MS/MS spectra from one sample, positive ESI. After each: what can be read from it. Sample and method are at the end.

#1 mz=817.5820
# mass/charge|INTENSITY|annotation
355.2642|100|C24H35O2+
373.2745|55|C24H37O3+
356.2675|26|
374.2777|15|
337.2532|5|C24H33O+
357.2705|3|
245.1542|2|
319.2430|2|
391.2849|2|
375.2817|2|
213.1649|1|
338.2574|1|
Result: Ion formula C48H81O10+; adduct and structure open. Class: Steroids and steroid derivatives. Estimated probability 1.00. Retention time: 5.6 min.
Possible structures for C24H40O5 [2M+H]+ (probability): 0.30 cholic acid, CC(CCC(=O)O)C1CCC2C3C(O)CC4CC(O)CCC4(C)C3CC(O)C12C | 0.70 none of these

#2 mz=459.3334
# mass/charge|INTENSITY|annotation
459.3330|100|C26H43N4O3+ (precursor)
175.1196|36|C6H15N4O2+
158.0928|24|C6H12N3O2+
116.0710|14|C5H10NO2+
400.2857|8|C25H38NO3+ (loss of CH5N3)
112.0875|8|C5H10N3+
115.0866|5|C5H11N2O+
130.0981|5|C5H12N3O+
131.0861|4|C10H11+
442.3062|4|C26H40N3O3+ (loss of NH3)
119.0861|4|C9H11+
145.1018|4|C11H13+
133.1013|4|C10H13+
93.0708|3|C7H9+
117.0716|3|
91.0550|3|C7H7+
176.1218|3|
159.1169|3|C12H15+
105.0701|2|C8H9+
201.1645|2|C15H21+
114.1033|2|C5H12N3+
401.2874|2|
159.0963|2|
95.0863|2|C7H11+
173.1328|2|C13H17+
147.1177|2|C11H15+
157.1070|2|
107.0859|2|C8H11+
187.1481|2|C14H19+
135.1180|2|C10H15+
441.3200|2|
161.1324|2|C12H17+
121.1012|2|C9H13+
109.1017|1|
443.3131|1|
79.0547|1|
Result: Ion C26H43N4O3+, likely [M+H]+ of C26H42N4O3; structure open. Class: Carboxylic acids and derivatives. Estimated probability 0.99. Retention time: 5.7 min.

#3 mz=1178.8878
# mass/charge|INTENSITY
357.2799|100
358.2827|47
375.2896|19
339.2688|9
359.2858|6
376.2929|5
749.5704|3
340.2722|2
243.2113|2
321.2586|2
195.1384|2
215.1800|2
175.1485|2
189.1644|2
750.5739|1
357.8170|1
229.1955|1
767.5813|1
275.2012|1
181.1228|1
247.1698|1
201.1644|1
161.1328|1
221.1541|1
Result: Unassigned. Retention time: 5.7 min.

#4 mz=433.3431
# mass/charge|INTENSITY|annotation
130.0864|100|C6H12NO2+
84.0813|79|C5H10N+
129.1030|56|C6H13N2O+
147.1136|55|C6H15N2O2+
433.3428|32|C26H45N2O3+ (precursor)
133.1010|16|C10H13+
203.1795|12|C15H23+
119.0860|12|C9H11+
131.0880|11|
121.1020|9|C9H13+
105.0690|8|
171.1169|7|C13H15+
161.1349|7|
91.0554|6|C7H7+
85.0842|6|
145.1041|5|
157.1033|5|
107.0863|5|C8H11+
175.1479|5|C13H19+
148.1177|5|
95.0860|5|C7H11+
81.0701|4|C6H9+
287.2387|4|C20H31O+ (loss of C6H14N2O2)
117.0699|4|
93.0702|4|
431.2385|4|
133.0668|3|
143.0851|3|
416.3120|3|
269.2300|3|
135.1142|3|
370.3129|3|
175.1195|3|
159.1169|3|
173.1349|3|
132.0943|3|
Result: [M+H]+ of FA 20:4 amide of lysine, C26H44N2O3. Estimated probability 0.94. Retention time: 5.8 min.

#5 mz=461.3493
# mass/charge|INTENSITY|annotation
461.3488|100|C26H45N4O3+ (precursor)
175.1193|30|C6H15N4O2+
158.0933|24|C6H12N3O2+
116.0707|16|C5H10NO2+
402.3009|9|C25H40NO3+ (loss of CH5N3)
112.0874|6|C5H10N3+
130.0973|5|C5H12N3O+
444.3233|5|C26H42N3O3+ (loss of NH3)
115.0866|4|C5H11N2O+
147.1168|4|C11H15+
105.0704|3|C8H9+
176.1220|3|
133.1009|3|C10H13+
203.1800|3|C15H23+
401.3150|3|
114.1032|3|C5H12N3+
119.0867|3|C9H11+
157.1062|3|
91.0540|3|C7H7+
403.3019|2|
107.0863|2|C8H11+
121.1017|2|C9H13+
445.3268|2|
159.0971|2|
93.0706|2|C7H9+
145.0999|2|
135.1174|2|C10H15+
95.0860|2|C7H11+
175.1485|1|C13H19+
459.3362|1|
131.0863|1|C10H11+
81.0699|1|C6H9+
137.0610|1|
269.2264|1|C20H29+ (loss of C6H16N4O3)
215.1826|1|
189.1655|1|
Result: C26H44N4O3, seen as [M+H]+: FA 20:4 amide of arginine. Belongs to N-acyl amide. Retention time: 5.8 min.

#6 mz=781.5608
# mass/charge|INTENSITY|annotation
355.2642|100|C24H35O2+
373.2746|85|C24H37O3+
337.2535|29|C24H33O+
356.2676|27|
391.2851|25|C24H39O4+
374.2782|24|
392.2883|7|
338.2565|7|
357.2737|5|
319.2429|4|
375.2816|3|
247.1700|2|
191.1438|2|
159.1174|1|
339.2622|1|
165.1284|1|
259.1703|1|
199.1487|1|
241.1596|1|
393.2897|1|
213.1640|1|
Result: Ion formula C48H77O8+; adduct and structure open. Class: Steroids and steroid derivatives. Estimated probability 1.00. Retention time: 5.9 min.

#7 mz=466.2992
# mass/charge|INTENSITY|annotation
126.0222|100|C2H8NO3S+
466.2981|67|C26H44NO4S+ (precursor)
341.2841|54|C24H37O+ (loss of C2H7NO3S)
323.2741|42|C24H35+ (loss of C2H9NO4S)
149.1329|26|C11H17+
135.1171|26|C10H15+
208.0639|21|C7H14NO4S+
177.1278|19|C12H17O+
163.1490|16|C12H19+
121.1016|16|C9H13+
189.1644|16|C14H21+
342.2883|16|
107.0856|15|C8H11+
191.1439|15|C13H19O+
147.1172|15|C11H15+
161.1323|14|C12H17+
203.1803|14|C15H23+
109.1008|13|C8H13+
133.1010|13|C10H13+
175.1486|12|C13H19+
95.0855|11|C7H11+
227.1802|11|C17H23+
201.1638|11|C15H21+
215.1799|11|C16H23+
159.1172|11|C12H15+
324.2773|11|
213.1642|10|C16H21+
217.1962|9|C16H25+
302.1436|9|C14H24NO4S+ (loss of C12H20)
184.0741|9|
173.1330|9|C13H17+
177.1640|9|C13H21+
231.1757|8|C16H23O+
163.1121|8|C11H15O+
187.1491|8|C14H19+
290.1432|8|C13H24NO4S+ (loss of C13H20)
Result: Ion formula C26H44NO4S+; adduct and structure open. Class: Steroids and steroid derivatives. Estimated probability 1.00. Retention time: 6.0 min.

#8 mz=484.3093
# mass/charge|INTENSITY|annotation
126.0223|100|C2H8NO3S+
466.2989|65|C26H44NO4S+ (loss of H2O)
341.2846|45|C24H37O+ (loss of C2H9NO4S)
323.2744|37|C24H35+ (loss of C2H11NO5S)
135.1173|27|C10H15+
401.3416|24|
149.1328|23|C11H17+
215.1805|21|C16H23+
467.3014|21|
161.1330|15|C12H17+
163.1484|15|C12H19+
121.1015|15|C9H13+
203.1804|14|C15H23+
175.1483|14|C13H19+
189.1643|14|C14H21+
147.1174|14|C11H15+
208.0647|13|C7H14NO4S+
201.1645|13|C15H21+
177.1279|13|C12H17O+
109.1019|12|C8H13+
342.2882|12|
95.0860|12|
107.0857|11|C8H11+
213.1643|11|C16H21+
159.1171|11|C12H15+
187.1486|11|C14H19+
184.0732|11|
402.3454|10|
324.2779|10|
133.1017|9|C10H13+
217.1951|9|C16H25+
241.1958|8|C18H25+
229.1950|8|C17H25+
227.1798|8|C17H23+
302.1431|7|C14H24NO4S+ (loss of C12H22O)
123.1172|7|
Result: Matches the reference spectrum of Taurolithocholic acid. Formula C26H45NO5S, ion [M+H]+, structure CC(CCC(=O)NCCS(=O)(=O)O)C1CCC2C3CCC4CC(O)CCC4(C)C3CCC12C. The isomer CC(CCC(=O)NCCS(=O)(=O)O)C1CCC2C3CCC4CCCCC4(C)C3CC(O)C12C fits about as well. (Steroids and steroid derivatives). Retention time: 6.1 min.

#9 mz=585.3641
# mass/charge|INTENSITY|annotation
423.3109|100|C25H43O5+ (loss of C6H10O5)
331.2633|48|C22H35O2+
424.3130|28|
179.1440|17|C12H19O+
332.2659|10|
558.0148|4|
367.2479|4|
275.2008|3|
303.2691|3|
123.0815|3|
425.3171|3|
97.0299|3|
184.0747|2|
91.0400|2|
357.2055|2|
177.1283|2|
421.2973|2|
180.1454|2|
585.3652|2|C31H53O10+ (precursor)
333.2711|2|
426.3278|1|
349.2693|1|
405.3050|1|
233.1908|1|
205.1635|1|
263.2022|1|
127.0399|1|
147.1168|1|
101.0234|1|
313.2548|1|
107.0868|1|
149.1335|1|
104.1107|1|
123.1174|1|
406.3045|1|
159.1150|1|
Result: Ion formula C31H53O10+; adduct and structure open. Estimated probability 0.93. Retention time: 6.1 min.

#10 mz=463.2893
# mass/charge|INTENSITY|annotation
463.2936|100|C27H43O4S+ (precursor)
365.3216|65|C27H41+ (loss of H2O4S)
147.1176|57|C11H15+
383.3309|47|C27H43O+ (loss of SO3)
161.1328|39|C12H17+
145.1012|39|C11H13+
213.1650|38|C16H21+
159.1167|37|C12H15+
255.2130|35|
126.0219|34|
215.1792|29|C16H23+
95.0861|27|C7H11+
143.0855|27|C11H11+
105.0703|26|C8H9+
227.1809|24|C17H23+
133.1011|23|C10H13+
241.1953|23|C18H25+
109.1010|23|C8H13+
107.0854|22|C8H11+
173.1337|22|C13H17+
119.0863|21|C9H11+
201.1653|20|C15H21+
199.1485|20|C15H19+
366.3223|18|
171.1181|17|C13H15+
157.1015|17|C12H13+
131.0871|17|
384.3367|17|
149.1321|16|C11H17+
121.1006|15|C9H13+
175.1501|15|
187.1491|14|C14H19+
135.1183|14|
341.2848|14|
301.1490|12|
137.1324|12|
Result: Level 3: related to the [M+H-2H2O]+ ion of CARP toxin, CC(CCCC(CO)COS(=O)(=O)O)C1CCC2C3C(O)CC4CC(O)CCC4(C)C3CC(O)C12C, with -H2O2 (-34.0055 Da). Ion formula C27H43O4S+. The link is tentative. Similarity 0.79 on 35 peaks. Retention time: 6.1 min.

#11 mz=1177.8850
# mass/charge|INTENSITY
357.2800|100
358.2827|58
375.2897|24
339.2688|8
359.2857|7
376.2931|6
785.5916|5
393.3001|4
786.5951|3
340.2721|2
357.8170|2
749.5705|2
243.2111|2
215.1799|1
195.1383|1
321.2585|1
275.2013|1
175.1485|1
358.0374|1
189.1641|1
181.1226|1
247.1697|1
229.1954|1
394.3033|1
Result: Unassigned. Retention time: 6.2 min.

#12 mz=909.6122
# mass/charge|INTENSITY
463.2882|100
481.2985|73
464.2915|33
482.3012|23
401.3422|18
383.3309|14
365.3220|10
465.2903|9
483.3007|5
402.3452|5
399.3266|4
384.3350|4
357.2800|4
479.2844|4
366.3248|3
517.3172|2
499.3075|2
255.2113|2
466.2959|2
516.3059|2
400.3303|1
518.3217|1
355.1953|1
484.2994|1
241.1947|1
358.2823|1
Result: No confident match or formula. Retention time: 6.2 min.

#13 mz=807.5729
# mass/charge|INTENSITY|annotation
415.2823|100|C24H40NaO4+
416.2857|29|
433.2929|19|C24H42NaO5+
434.2969|5|
417.2882|4|
357.2797|1|
Result: Ion formula C48H80NaO8+; adduct and structure open. Class: Steroids and steroid derivatives. Estimated probability 0.97. Retention time: 6.3 min.

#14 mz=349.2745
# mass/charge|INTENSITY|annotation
331.2634|100|C22H35O2+ (loss of H2O)
303.2695|84|C21H35O+ (loss of CH2O2)
179.1437|29|C12H19O+ (loss of C10H18O2)
191.1434|27|C13H19O+ (loss of C9H18O2)
119.0858|19|C9H11+
135.0809|18|C9H11O+
332.2676|18|
107.0855|18|C8H11+
304.2698|17|
121.1010|16|C9H13+
149.0965|14|C10H13O+
147.1170|14|C11H15+
163.1491|13|C12H19+ (loss of C10H18O3)
161.1326|12|C12H17+ (loss of C10H20O3)
165.1284|11|C11H17O+ (loss of C11H20O2)
133.1012|10|C10H13+
145.1010|10|C11H13+
95.0865|10|C7H11+
123.0801|9|C8H11O+
149.1329|8|C11H17+
175.1487|8|C13H19+ (loss of C9H18O3)
159.1181|8|C12H15+ (loss of C10H22O3)
173.1321|8|C13H17+ (loss of C9H20O3)
135.1165|8|C10H15+
109.1021|8|C8H13+
131.0859|7|C10H11+
136.0884|7|
137.1332|7|C10H17+
137.0970|7|C9H13O+
93.0706|6|C7H9+
177.1267|6|
109.0647|5|C7H9O+
285.2596|5|C21H33+ (loss of CH2O2 + H2O)
105.0708|5|C8H9+
81.0707|5|C6H9+
91.0535|4|C7H7+
Result: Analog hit: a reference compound | CC1=C(CCC(C)CC(=O)O)C2(C)CCCC(C)(C)C2C(=O)C1 | [M+H]+ | delta +28.0313 | +C2H4. Ion C22H37O3+, neutral C22H36O3. The scaffold is a hypothesis. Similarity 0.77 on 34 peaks. Retention time: 6.4 min.

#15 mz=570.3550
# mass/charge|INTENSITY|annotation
184.0739|100|C5H15NO4P+
104.1072|21|C5H14NO+
570.3552|19|C30H53NO7P+ (precursor)
185.0773|6|
125.0003|4|C2H6O4P+
86.0968|4|
552.3446|4|
258.1104|2|
385.2750|2|
553.3488|1|
387.2906|1|
105.1104|1|
Result: Lipid: LPC 22:5 (C30H52NO7P, [M+H]+). Retention time: 6.4 min.

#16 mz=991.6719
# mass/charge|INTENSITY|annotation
496.3408|100|C24H51NO7P+
497.3434|26|
184.0738|24|C5H15NO4P+
991.6735|15|C48H101N2O14P2+ (precursor)
104.1076|12|C5H14NO+
478.3298|6|C24H49NO6P+
498.3462|5|
518.3214|3|
459.2489|1|
599.4407|1|
510.3585|1|
479.3330|1|
Result: Ion formula C48H101N2O14P2+; adduct and structure open. Class: Glycerophospholipids. Estimated probability 0.98. Retention time: 6.5 min.

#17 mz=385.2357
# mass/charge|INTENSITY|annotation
385.2348|100|C22H34NaO4+ (precursor)
367.2256|6|C22H32NaO3+ (loss of H2O)
383.2151|4|
233.1155|4|C12H18NaO3+ (loss of C10H16O)
157.1022|3|C12H13+
145.1028|3|
99.0794|3|
129.0695|3|C10H9+
Result: Ion formula C22H34NaO4+; adduct and structure open. Estimated probability 0.92. Retention time: 6.5 min.

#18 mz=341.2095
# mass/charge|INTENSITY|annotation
91.0542|100|C7H7+
105.0700|87|C8H9+
159.1156|85|
117.0701|82|C9H9+
324.2338|75|
131.0864|70|C10H11+
81.0712|66|
143.0849|62|
145.0999|62|
137.0574|60|C6H10NaO2+
129.0709|55|C10H9+
155.0823|55|
199.1459|54|
157.1011|49|C12H13+ (loss of C8H17NaO3)
95.0865|47|C7H11+
175.1383|47|
282.2237|47|
134.0980|46|
183.1203|45|
119.0843|44|
135.1163|43|C10H15+
301.2117|42|
121.1019|41|C9H13+
93.0693|39|C7H9+
135.1000|38|
283.2632|38|
147.0794|38|C8H12NaO+ (loss of C12H18O2)
339.1853|35|
Result: Ion formula C20H30NaO3+; adduct and structure open. Estimated probability 0.91. Retention time: 6.5 min.

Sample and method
Organism or sample type: Kyphosus
Instrument: maXis
Method: polar C18, ESI positive, DDA, maXis HD
Extract: 50% MeOH/H2O
Gut section: midgut
Material: gut digesta
Title: Fishgut Samples from Kona June 2019
Tags: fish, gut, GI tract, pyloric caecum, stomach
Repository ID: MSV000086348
